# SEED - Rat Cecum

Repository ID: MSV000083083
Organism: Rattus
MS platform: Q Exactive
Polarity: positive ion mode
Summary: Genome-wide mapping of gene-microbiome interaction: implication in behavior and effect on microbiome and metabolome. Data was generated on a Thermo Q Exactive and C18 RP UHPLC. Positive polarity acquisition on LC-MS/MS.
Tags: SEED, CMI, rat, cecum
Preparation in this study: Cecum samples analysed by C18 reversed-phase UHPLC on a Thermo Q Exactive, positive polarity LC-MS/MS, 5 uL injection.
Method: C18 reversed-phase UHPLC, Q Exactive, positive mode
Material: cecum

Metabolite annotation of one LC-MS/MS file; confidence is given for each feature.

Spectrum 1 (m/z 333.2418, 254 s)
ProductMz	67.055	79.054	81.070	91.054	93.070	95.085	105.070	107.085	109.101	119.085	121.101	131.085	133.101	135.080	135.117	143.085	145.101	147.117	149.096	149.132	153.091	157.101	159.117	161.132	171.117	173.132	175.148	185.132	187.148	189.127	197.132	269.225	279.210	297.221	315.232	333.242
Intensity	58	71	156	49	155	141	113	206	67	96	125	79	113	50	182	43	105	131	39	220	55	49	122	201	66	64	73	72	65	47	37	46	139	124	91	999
Likely formula C21H32O3 ([M+H]+, ion C21H33O3+). Class: Steroids and steroid derivatives. (p = 0.93).
Assigned peaks: 333.242: C21H33O3+ precursor | 315.232: C21H31O2+ | 297.221: C21H29O+ | 279.210: C21H27+ | 269.225: C20H29+ | 189.127: C13H17O+ | 187.148: C14H19+ | 185.132: C14H17+ | 175.148: C13H19+ | 173.132: C13H17+ | 171.117: C13H15+ | 161.132: C12H17+ | 159.117: C12H15+ | 157.101: C12H13+ | 153.091: C9H13O2+ | 149.132: C11H17+ | 149.096: C10H13O+ | 147.117: C11H15+ | 145.101: C11H13+ | 143.085: C11H11+ | 135.117: C10H15+ | 135.080: C9H11O+ | 133.101: C10H13+ | 131.085: C10H11+ | 121.101: C9H13+ | 119.085: C9H11+ | 109.101: C8H13+ | 107.085: C8H11+ | 105.070: C8H9+ | 95.085: C7H11+ | 93.070: C7H9+ | 91.054: C7H7+ | 81.070: C6H9+ | 79.054: C6H7+ | 67.055: C5H7+
Structure candidates for C21H32O3 [M+H]+, most likely first: CC12CCC3C(CCC4CC(O)CCC43C)C1CC=C2C(=O)CO (in silico) 0.10 | Alfaxalone, CC(=O)C1CCC2C3CCC4CC(O)CCC4(C)C3C(=O)CC12C 0.07 | CC(=O)C1=CC(O)C2C3CCC4CC(O)CCC4(C)C3CCC12C 0.06 | CC(=O)C1CC2C3CCC4CC(O)CCC4(C)C3CCC2(C)C1=O 0.04 | CC(=O)C12OC1CC1C3CCC4CC(O)CCC4(C)C3CCC12C 0.03 | none of these 0.70

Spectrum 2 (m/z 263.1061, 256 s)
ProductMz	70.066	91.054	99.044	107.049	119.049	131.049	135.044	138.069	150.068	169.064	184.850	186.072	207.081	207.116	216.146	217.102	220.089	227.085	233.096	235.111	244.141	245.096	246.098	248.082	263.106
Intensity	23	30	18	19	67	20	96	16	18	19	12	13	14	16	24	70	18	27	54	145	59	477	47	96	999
Ion formula C18H15O2+; adduct and structure open. (p = 1.00).
Assigned peaks: 263.106: C18H15O2+ precursor | 248.082: C17H12O2+• | 245.096: C18H13O+ | 235.111: C17H15O+ | 233.096: C17H13O+ | 227.085: C18H11+ | 217.102: C17H13+ | 135.044: C8H7O2+ | 131.049: C9H7O+ | 119.049: C8H7O+ | 91.054: C7H7+

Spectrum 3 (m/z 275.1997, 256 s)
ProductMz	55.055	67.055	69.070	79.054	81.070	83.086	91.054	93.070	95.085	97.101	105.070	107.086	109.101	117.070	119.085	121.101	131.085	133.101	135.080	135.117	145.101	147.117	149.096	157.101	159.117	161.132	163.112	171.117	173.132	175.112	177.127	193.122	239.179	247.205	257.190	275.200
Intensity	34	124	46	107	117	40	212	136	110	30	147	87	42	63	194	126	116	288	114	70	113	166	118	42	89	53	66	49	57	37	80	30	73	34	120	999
Ion formula C18H27O2+; adduct and structure open. Class: Fatty Acyls. (p = 1.00).
Assigned peaks: 275.200: C18H27O2+ precursor | 257.190: C18H25O+ | 247.205: C17H27O+ | 239.179: C18H23+ | 193.122: C12H17O2+ | 177.127: C12H17O+ | 175.112: C12H15O+ | 173.132: C13H17+ | 171.117: C13H15+ | 163.112: C11H15O+ | 161.132: C12H17+ | 159.117: C12H15+ | 157.101: C12H13+ | 149.096: C10H13O+ | 147.117: C11H15+ | 145.101: C11H13+ | 135.117: C10H15+ | 135.080: C9H11O+ | 133.101: C10H13+ | 131.085: C10H11+ | 121.101: C9H13+ | 119.085: C9H11+ | 117.070: C9H9+ | 109.101: C8H13+ | 107.086: C8H11+ | 105.070: C8H9+ | 97.101: C7H13+ | 95.085: C7H11+ | 93.070: C7H9+ | 91.054: C7H7+ | 83.086: C6H11+ | 81.070: C6H9+ | 79.054: C6H7+ | 69.070: C5H9+ | 67.055: C5H7+ | 55.055: C4H7+

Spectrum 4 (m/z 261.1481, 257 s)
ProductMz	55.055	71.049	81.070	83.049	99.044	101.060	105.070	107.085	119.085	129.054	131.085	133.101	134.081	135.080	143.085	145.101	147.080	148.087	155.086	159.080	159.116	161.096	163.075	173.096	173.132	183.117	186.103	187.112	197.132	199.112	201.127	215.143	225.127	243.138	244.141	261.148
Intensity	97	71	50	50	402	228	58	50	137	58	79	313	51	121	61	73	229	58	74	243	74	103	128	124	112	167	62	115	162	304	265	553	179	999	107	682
Ion formula C16H21O3+; adduct and structure open. (p = 1.00).
Assigned peaks: 261.148: C16H21O3+ precursor | 243.138: C16H19O2+ | 225.127: C16H17O+ | 215.143: C15H19O+ | 201.127: C14H17O+ | 199.112: C14H15O+ | 197.132: C15H17+ | 187.112: C13H15O+ | 183.117: C14H15+ | 173.132: C13H17+ | 173.096: C12H13O+ | 163.075: C10H11O2+ | 161.096: C11H13O+ | 159.116: C12H15+ | 159.080: C11H11O+ | 155.086: C12H11+ | 147.080: C10H11O+ | 145.101: C11H13+ | 143.085: C11H11+ | 135.080: C9H11O+ | 133.101: C10H13+ | 131.085: C10H11+ | 129.054: C6H9O3+ | 119.085: C9H11+ | 107.085: C8H11+ | 105.070: C8H9+ | 101.060: C5H9O2+ | 99.044: C5H7O2+ | 83.049: C5H7O+ | 81.070: C6H9+ | 71.049: C4H7O+ | 55.055: C4H7+

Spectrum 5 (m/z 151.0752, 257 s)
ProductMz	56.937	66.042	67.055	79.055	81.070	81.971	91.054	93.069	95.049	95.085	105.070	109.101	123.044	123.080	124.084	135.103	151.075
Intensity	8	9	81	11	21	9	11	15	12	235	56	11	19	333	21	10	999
Ion formula C9H11O2+; adduct and structure open. (p = 1.00).
Assigned peaks: 151.075: C9H11O2+ precursor | 123.080: C8H11O+ | 123.044: C7H7O2+ | 105.070: C8H9+ | 95.085: C7H11+ | 93.069: C7H9+ | 81.070: C6H9+ | 67.055: C5H7+

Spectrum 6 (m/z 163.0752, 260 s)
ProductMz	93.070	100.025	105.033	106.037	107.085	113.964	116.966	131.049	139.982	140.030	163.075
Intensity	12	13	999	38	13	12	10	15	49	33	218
Ion formula C10H11O2+; adduct and structure open. (p = 0.94).
Assigned peaks: 163.075: C10H11O2+ precursor | 105.033: C7H5O+
Structure candidates, most likely first: 3-hydroxypropyl benzoate, O=C(OCCCO)c1ccccc1 as [M+H-H2O]+ 0.05 | Benzoylacetone, CC(=O)CC(=O)c1ccccc1 as [M+H]+ 0.05 | Allyl benzoate, C=CCOC(=O)c1ccccc1 as [M+H]+ 0.04 | none of these 0.86

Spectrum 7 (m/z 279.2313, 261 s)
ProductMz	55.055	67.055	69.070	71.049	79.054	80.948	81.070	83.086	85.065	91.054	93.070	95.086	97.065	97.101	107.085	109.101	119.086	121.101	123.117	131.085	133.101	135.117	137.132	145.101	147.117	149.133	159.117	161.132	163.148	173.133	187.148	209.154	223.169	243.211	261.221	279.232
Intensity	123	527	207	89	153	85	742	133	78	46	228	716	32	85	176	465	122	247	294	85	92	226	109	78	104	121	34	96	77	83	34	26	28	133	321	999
Ion formula C18H31O2+; adduct and structure open. Class: Fatty Acyls. (p = 1.00).
Assigned peaks: 279.232: C18H31O2+ precursor | 261.221: C18H29O+ | 243.211: C18H27+ | 163.148: C12H19+ | 161.132: C12H17+ | 149.133: C11H17+ | 147.117: C11H15+ | 145.101: C11H13+ | 137.132: C10H17+ | 135.117: C10H15+ | 133.101: C10H13+ | 131.085: C10H11+ | 123.117: C9H15+ | 121.101: C9H13+ | 119.086: C9H11+ | 109.101: C8H13+ | 107.085: C8H11+ | 97.101: C7H13+ | 97.065: C6H9O+ | 95.086: C7H11+ | 93.070: C7H9+ | 91.054: C7H7+ | 85.065: C5H9O+ | 83.086: C6H11+ | 81.070: C6H9+ | 79.054: C6H7+ | 71.049: C4H7O+ | 69.070: C5H9+ | 67.055: C5H7+ | 55.055: C4H7+

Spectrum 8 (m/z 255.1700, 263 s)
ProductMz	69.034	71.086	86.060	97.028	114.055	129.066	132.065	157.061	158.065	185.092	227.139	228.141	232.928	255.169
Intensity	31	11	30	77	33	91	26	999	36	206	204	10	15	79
Likely formula C13H22N2O3 ([M+H]+, ion C13H23N2O3+). Class: Diazines. (p = 0.97).
Assigned peaks: 255.169: C13H23N2O3+ precursor | 227.139: C11H19N2O3+ | 185.092: C8H13N2O3+ | 157.061: C6H9N2O3+ | 129.066: C5H9N2O2+ | 97.028: C5H5O2+
Structure candidates for C13H22N2O3 [M+H]+, most likely first: 1,5-diethyl-5-pentan-2-yl-1,3-diazinane-2,4,6-trione, CCCC(C)C1(CC)C(=O)NC(=O)N(CC)C1=O 0.13 | 5,5-diethyl-1-pentan-3-yl-1,3-diazinane-2,4,6-trione, CCC(CC)N1C(=O)NC(=O)C(CC)(CC)C1=O 0.04 | none of these 0.83

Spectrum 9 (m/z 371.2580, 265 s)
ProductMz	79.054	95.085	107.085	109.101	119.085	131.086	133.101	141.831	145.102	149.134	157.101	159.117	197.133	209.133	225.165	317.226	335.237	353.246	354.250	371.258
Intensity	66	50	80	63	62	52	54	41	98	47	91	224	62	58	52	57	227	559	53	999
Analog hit: 12-Ketolithocholic acid | CC(CCC(=O)O)C1CCC2C3CCC4CC(O)CCC4(C)C3CC(=O)C12C | [M+H-H2O]+ | delta -2.0157 | -H2. Ion formula C24H35O3+. The scaffold is a hypothesis.
Assigned peaks: 371.258: C24H35O3+ precursor | 353.246: C24H33O2+ | 335.237: C24H31O+ | 317.226: C24H29+ | 209.133: C16H17+ | 159.117: C12H15+ | 157.101: C12H13+ | 145.102: C11H13+ | 133.101: C10H13+ | 131.086: C10H11+ | 119.085: C9H11+ | 109.101: C8H13+ | 107.085: C8H11+ | 95.085: C7H11+ | 79.054: C6H7+

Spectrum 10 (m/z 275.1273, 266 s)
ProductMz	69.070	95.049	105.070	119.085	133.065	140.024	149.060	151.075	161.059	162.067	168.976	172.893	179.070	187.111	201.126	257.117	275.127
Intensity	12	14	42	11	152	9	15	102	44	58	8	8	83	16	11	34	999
Ion formula C16H19O4+; adduct and structure open. (p = 0.99).
Assigned peaks: 275.127: C16H19O4+ precursor | 257.117: C16H17O3+ | 201.126: C14H17O+ | 187.111: C13H15O+ | 179.070: C10H11O3+ | 162.067: C10H10O2+• | 161.059: C10H9O2+ | 151.075: C9H11O2+ | 149.060: C9H9O2+ | 133.065: C9H9O+ | 119.085: C9H11+ | 105.070: C8H9+ | 95.049: C6H7O+ | 69.070: C5H9+

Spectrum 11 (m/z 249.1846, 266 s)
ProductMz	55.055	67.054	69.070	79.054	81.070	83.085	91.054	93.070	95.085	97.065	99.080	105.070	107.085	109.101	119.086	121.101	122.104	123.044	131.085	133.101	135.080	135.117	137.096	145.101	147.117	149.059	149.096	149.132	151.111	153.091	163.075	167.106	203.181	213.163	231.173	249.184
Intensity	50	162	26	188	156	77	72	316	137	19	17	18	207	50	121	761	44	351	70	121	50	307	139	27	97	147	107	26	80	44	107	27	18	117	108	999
Ion formula C16H25O2+; adduct and structure open. (p = 1.00).
Assigned peaks: 249.184: C16H25O2+ precursor | 231.173: C16H23O+ | 213.163: C16H21+ | 163.075: C10H11O2+ | 153.091: C9H13O2+ | 151.111: C10H15O+ | 149.096: C10H13O+ | 149.059: C9H9O2+ | 147.117: C11H15+ | 137.096: C9H13O+ | 135.117: C10H15+ | 135.080: C9H11O+ | 133.101: C10H13+ | 131.085: C10H11+ | 123.044: C7H7O2+ | 121.101: C9H13+ | 119.086: C9H11+ | 109.101: C8H13+ | 107.085: C8H11+ | 95.085: C7H11+ | 93.070: C7H9+ | 91.054: C7H7+ | 83.085: C6H11+ | 81.070: C6H9+ | 79.054: C6H7+ | 67.054: C5H7+ | 55.055: C4H7+

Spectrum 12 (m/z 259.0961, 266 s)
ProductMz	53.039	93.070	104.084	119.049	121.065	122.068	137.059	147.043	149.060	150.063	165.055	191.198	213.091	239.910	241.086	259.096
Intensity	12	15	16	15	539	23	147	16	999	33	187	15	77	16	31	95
Ion formula C15H15O4+; adduct and structure open. Class: Stilbenes. (p = 1.00).
Assigned peaks: 259.096: C15H15O4+ precursor | 213.091: C14H13O2+ | 165.055: C9H9O3+ | 149.060: C9H9O2+ | 137.059: C8H9O2+ | 121.065: C8H9O+

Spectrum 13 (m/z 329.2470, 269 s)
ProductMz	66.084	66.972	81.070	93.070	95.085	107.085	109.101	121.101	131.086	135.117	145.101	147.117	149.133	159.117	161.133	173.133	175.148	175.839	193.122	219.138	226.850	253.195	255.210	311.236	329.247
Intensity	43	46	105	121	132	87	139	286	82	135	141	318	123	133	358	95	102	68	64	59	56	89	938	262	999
Ion formula C22H33O2+; adduct and structure open. (p = 1.00).
Assigned peaks: 329.247: C22H33O2+ precursor | 311.236: C22H31O+ | 255.210: C19H27+ | 253.195: C19H25+ | 219.138: C14H19O2+ | 193.122: C12H17O2+ | 175.148: C13H19+ | 173.133: C13H17+ | 161.133: C12H17+ | 159.117: C12H15+ | 149.133: C11H17+ | 147.117: C11H15+ | 145.101: C11H13+ | 135.117: C10H15+ | 131.086: C10H11+ | 121.101: C9H13+ | 109.101: C8H13+ | 107.085: C8H11+ | 95.085: C7H11+ | 93.070: C7H9+ | 81.070: C6H9+

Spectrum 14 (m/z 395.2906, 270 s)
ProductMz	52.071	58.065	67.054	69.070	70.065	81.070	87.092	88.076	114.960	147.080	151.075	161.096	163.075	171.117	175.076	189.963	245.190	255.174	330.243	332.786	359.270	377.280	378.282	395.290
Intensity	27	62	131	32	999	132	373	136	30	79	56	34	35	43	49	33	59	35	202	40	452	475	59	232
Likely formula C22H38N2O4 ([M+H]+, ion C22H39N2O4+). (p = 0.83).
Assigned peaks: 395.290: C22H39N2O4+ precursor | 377.280: C22H37N2O3+ | 359.270: C22H35N2O2+ | 330.243: C21H32NO2+ | 245.190: C17H25O+ | 175.076: C11H11O2+ | 171.117: C13H15+ | 151.075: C9H11O2+ | 147.080: C10H11O+ | 88.076: C4H10NO+ | 87.092: C4H11N2+ | 81.070: C6H9+ | 70.065: C4H8N+ | 67.054: C5H7+ | 58.065: C3H8N+

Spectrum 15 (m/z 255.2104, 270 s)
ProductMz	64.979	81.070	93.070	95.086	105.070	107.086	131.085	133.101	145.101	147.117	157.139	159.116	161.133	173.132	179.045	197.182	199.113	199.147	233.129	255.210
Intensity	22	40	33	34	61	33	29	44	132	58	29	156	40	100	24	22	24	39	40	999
Ion formula C19H27+; adduct and structure open. Class: Steroids and steroid derivatives. (p = 1.00).
Assigned peaks: 255.210: C19H27+ precursor | 199.147: C15H19+ | 173.132: C13H17+ | 161.133: C12H17+ | 159.116: C12H15+ | 147.117: C11H15+ | 145.101: C11H13+ | 133.101: C10H13+ | 131.085: C10H11+ | 107.086: C8H11+ | 105.070: C8H9+ | 95.086: C7H11+ | 93.070: C7H9+ | 81.070: C6H9+

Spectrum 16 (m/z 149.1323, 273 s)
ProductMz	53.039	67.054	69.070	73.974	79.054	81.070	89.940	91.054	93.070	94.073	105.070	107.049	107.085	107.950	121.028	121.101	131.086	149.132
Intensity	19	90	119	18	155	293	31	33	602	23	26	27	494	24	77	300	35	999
Ion formula C11H17+; adduct and structure open. (p = 1.00).
Assigned peaks: 149.132: C11H17+ precursor | 121.101: C9H13+ | 107.085: C8H11+ | 105.070: C8H9+ | 93.070: C7H9+ | 91.054: C7H7+ | 81.070: C6H9+ | 79.054: C6H7+ | 69.070: C5H9+ | 67.054: C5H7+

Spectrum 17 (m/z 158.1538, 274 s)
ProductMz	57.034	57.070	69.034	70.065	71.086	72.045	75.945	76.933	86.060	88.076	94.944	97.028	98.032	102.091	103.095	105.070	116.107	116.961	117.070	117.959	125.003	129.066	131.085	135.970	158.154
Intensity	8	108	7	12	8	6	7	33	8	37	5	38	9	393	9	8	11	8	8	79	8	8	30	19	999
Likely formula C9H19NO ([M+H]+, ion C9H20NO+). (p = 0.98).
Assigned peaks: 158.154: C9H20NO+ precursor | 102.091: C5H12NO+ | 88.076: C4H10NO+ | 57.070: C4H9+

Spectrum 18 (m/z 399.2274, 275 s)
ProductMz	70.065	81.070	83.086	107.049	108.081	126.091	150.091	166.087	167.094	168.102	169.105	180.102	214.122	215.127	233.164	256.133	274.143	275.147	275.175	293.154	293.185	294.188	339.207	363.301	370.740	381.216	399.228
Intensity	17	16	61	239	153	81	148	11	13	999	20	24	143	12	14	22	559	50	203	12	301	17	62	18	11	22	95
Likely formula C23H30N2O4 ([M+H]+, ion C23H31N2O4+). (p = 0.84).
Assigned peaks: 399.228: C23H31N2O4+ precursor | 339.207: C21H27N2O2+ | 293.185: C16H25N2O3+ | 275.175: C16H23N2O2+ | 274.143: C16H20NO3+ | 214.122: C14H16NO+ | 168.102: C9H14NO2+ | 150.091: C9H12NO+ | 126.091: C7H12NO+ | 108.081: C7H10N+ | 107.049: C7H7O+ | 83.086: C6H11+
